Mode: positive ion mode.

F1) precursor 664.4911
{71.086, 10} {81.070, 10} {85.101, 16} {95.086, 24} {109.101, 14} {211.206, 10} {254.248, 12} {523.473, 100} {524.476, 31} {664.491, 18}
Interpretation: phosphatidylethanolamine; PE 30:0; C35H70NO8P; [M+H]+. Observed at 1089 s.
Annotated peaks: 664.491: C35H71NO8P+ precursor; 523.473: C33H63O4+; 254.248: C16H32NO+; 211.206: C14H27O+; 109.101: C8H13+; 95.086: C7H11+; 85.101: C6H13+; 81.070: C6H9+; 71.086: C5H11+

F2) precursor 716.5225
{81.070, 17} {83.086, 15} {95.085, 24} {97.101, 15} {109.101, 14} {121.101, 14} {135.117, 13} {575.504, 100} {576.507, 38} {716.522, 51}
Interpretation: PE 34:2, C39H74NO8P, [M+H]+; phosphatidylethanolamine by its class-specific fragments. Sum composition; the individual chains are not resolved. Observed at 1089 s.
Annotated peaks: 716.522: C39H75NO8P+ precursor; 575.504: C37H67O4+; 135.117: C10H15+; 121.101: C9H13+; 109.101: C8H13+; 97.101: C7H13+; 95.085: C7H11+; 83.086: C6H11+; 81.070: C6H9+

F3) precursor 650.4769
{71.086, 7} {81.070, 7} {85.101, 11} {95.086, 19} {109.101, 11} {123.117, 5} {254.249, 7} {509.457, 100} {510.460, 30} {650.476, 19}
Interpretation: [M+H]+ of PE 29:0, C34H68NO8P (rule-based lipid annotation). Observed at 1089 s.
Annotated peaks: 650.476: C34H69NO8P+ precursor; 509.457: C32H61O4+; 254.249: C16H32NO+; 123.117: C9H15+; 109.101: C8H13+; 95.086: C7H11+; 85.101: C6H13+; 81.070: C6H9+; 71.086: C5H11+

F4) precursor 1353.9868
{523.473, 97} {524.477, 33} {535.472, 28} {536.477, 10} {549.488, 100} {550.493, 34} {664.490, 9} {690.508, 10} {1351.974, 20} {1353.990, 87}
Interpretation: Unknown. Observed at 1089 s.

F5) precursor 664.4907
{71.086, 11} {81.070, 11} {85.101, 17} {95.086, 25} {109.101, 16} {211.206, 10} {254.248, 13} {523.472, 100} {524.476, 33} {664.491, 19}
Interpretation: PE 30:0, C35H70NO8P, [M+H]+; phosphatidylethanolamine by its class-specific fragments. Observed at 1090 s.
Annotated peaks: 664.491: C35H71NO8P+ precursor; 523.472: C33H63O4+; 254.248: C16H32NO+; 211.206: C14H27O+; 109.101: C8H13+; 95.086: C7H11+; 85.101: C6H13+; 81.070: C6H9+; 71.086: C5H11+

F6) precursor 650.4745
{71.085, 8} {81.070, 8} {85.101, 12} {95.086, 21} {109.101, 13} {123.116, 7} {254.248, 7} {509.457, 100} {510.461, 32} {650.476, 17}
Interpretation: phosphatidylethanolamine; PE 29:0; C34H68NO8P; [M+H]+. Observed at 1090 s.
Annotated peaks: 650.476: C34H69NO8P+ precursor; 509.457: C32H61O4+; 254.248: C16H32NO+; 123.116: C9H15+; 109.101: C8H13+; 95.086: C7H11+; 85.101: C6H13+; 81.070: C6H9+; 71.085: C5H11+

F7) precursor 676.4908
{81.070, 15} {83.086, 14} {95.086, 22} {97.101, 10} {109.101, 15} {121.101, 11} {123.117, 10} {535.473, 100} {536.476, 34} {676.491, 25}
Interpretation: Level 3: PE 31:1 | C36H70NO8P | [M+H]+. Only the total of carbons and double bonds is known. Observed at 1091 s.
Annotated peaks: 676.491: C36H71NO8P+ precursor; 535.473: C34H63O4+; 123.117: C9H15+; 121.101: C9H13+; 109.101: C8H13+; 97.101: C7H13+; 95.086: C7H11+; 83.086: C6H11+; 81.070: C6H9+

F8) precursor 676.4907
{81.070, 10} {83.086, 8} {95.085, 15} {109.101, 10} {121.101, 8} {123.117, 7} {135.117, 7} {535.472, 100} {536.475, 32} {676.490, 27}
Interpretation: Lipid: PE 31:1 (C36H70NO8P, [M+H]+). Observed at 1092 s.
Annotated peaks: 676.490: C36H71NO8P+ precursor; 535.472: C34H63O4+; 135.117: C10H15+; 123.117: C9H15+; 121.101: C9H13+; 109.101: C8H13+; 95.085: C7H11+; 83.086: C6H11+; 81.070: C6H9+

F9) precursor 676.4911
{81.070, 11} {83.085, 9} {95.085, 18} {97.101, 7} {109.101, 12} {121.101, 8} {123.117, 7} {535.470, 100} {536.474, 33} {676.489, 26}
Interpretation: phosphatidylethanolamine; PE 31:1; C36H70NO8P; [M+H]+. Observed at 1093 s.
Annotated peaks: 676.489: C36H71NO8P+ precursor; 535.470: C34H63O4+; 123.117: C9H15+; 121.101: C9H13+; 109.101: C8H13+; 97.101: C7H13+; 95.085: C7H11+; 83.085: C6H11+; 81.070: C6H9+

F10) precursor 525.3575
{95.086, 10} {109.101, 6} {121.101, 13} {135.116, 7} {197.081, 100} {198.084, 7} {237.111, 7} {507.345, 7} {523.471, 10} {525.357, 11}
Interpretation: Tentative composition C33H49O5+. Another ion of the same compound would help confirm this. Observed at 1096 s.
Annotated peaks: 525.357: C33H49O5+ precursor; 507.345: C33H47O4+ loss of H2O; 237.111: C13H17O4+; 197.081: C10H13O4+; 135.116: C10H15+; 121.101: C9H13+; 109.101: C8H13+; 95.086: C7H11+

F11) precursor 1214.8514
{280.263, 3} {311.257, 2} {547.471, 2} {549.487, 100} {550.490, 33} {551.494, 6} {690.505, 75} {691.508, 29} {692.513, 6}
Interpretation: No confident match or formula. Observed at 1097 s.

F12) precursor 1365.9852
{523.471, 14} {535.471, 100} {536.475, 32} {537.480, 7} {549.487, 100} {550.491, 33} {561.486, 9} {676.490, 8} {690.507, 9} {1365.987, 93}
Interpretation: No confident match or formula. Observed at 1097 s.

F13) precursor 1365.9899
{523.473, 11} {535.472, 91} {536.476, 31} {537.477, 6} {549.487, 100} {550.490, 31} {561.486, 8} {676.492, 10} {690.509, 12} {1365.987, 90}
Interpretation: No confident match or formula. Observed at 1098 s.

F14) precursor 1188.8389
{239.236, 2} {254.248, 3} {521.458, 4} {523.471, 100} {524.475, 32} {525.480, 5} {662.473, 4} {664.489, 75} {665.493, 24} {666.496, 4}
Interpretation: Unknown. Observed at 1098 s.

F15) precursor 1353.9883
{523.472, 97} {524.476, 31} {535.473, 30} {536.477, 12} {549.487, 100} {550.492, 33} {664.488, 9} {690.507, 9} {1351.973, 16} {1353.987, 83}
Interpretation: Not annotated. Observed at 1098 s.

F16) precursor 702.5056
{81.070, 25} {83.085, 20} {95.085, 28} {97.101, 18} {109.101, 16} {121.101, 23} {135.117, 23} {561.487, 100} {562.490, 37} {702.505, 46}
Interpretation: Fragments are those of a phosphatidylethanolamine. Mass fits PE 33:2, C38H72NO8P, as [M+H]+. Sum composition; the individual chains are not resolved. Observed at 1099 s.
Annotated peaks: 702.505: C38H73NO8P+ precursor; 561.487: C36H65O4+; 135.117: C10H15+; 121.101: C9H13+; 109.101: C8H13+; 97.101: C7H13+; 95.085: C7H11+; 83.085: C6H11+; 81.070: C6H9+

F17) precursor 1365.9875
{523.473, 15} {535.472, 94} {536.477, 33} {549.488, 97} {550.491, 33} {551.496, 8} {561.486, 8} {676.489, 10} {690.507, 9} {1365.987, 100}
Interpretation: No annotation. Observed at 1099 s.

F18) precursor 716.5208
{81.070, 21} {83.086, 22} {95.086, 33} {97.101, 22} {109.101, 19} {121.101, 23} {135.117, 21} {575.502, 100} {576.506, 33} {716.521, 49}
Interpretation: [M+H]+ of PE 34:2, C39H74NO8P (rule-based lipid annotation). Sum composition; the individual chains are not resolved. Observed at 1100 s.
Annotated peaks: 716.521: C39H75NO8P+ precursor; 575.502: C37H67O4+; 135.117: C10H15+; 121.101: C9H13+; 109.101: C8H13+; 97.101: C7H13+; 95.086: C7H11+; 83.086: C6H11+; 81.070: C6H9+

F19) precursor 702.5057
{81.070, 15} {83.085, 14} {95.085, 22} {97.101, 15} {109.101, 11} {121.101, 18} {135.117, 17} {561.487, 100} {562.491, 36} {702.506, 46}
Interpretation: [M+H]+ of PE 33:2, C38H72NO8P (rule-based lipid annotation). Observed at 1100 s.
Annotated peaks: 702.506: C38H73NO8P+ precursor; 561.487: C36H65O4+; 135.117: C10H15+; 121.101: C9H13+; 109.101: C8H13+; 97.101: C7H13+; 95.085: C7H11+; 83.085: C6H11+; 81.070: C6H9+

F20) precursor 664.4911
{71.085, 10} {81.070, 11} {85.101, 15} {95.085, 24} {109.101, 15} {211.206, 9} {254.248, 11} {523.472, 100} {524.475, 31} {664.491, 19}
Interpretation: phosphatidylethanolamine; PE 30:0; C35H70NO8P; [M+H]+. May be an in-source fragment of F14. Observed at 1102 s.
Annotated peaks: 664.491: C35H71NO8P+ precursor; 523.472: C33H63O4+; 254.248: C16H32NO+; 211.206: C14H27O+; 109.101: C8H13+; 95.085: C7H11+; 85.101: C6H13+; 81.070: C6H9+; 71.085: C5H11+

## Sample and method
Listed for the study as a whole: Burkholderia thailandensis E264, Vibrio coralliilyticus, Pseudoalteromonas
Acquired on: impact II
Run details: extract: dried (lyophilized) material; material: bacterial culture from coral isolate
Accession: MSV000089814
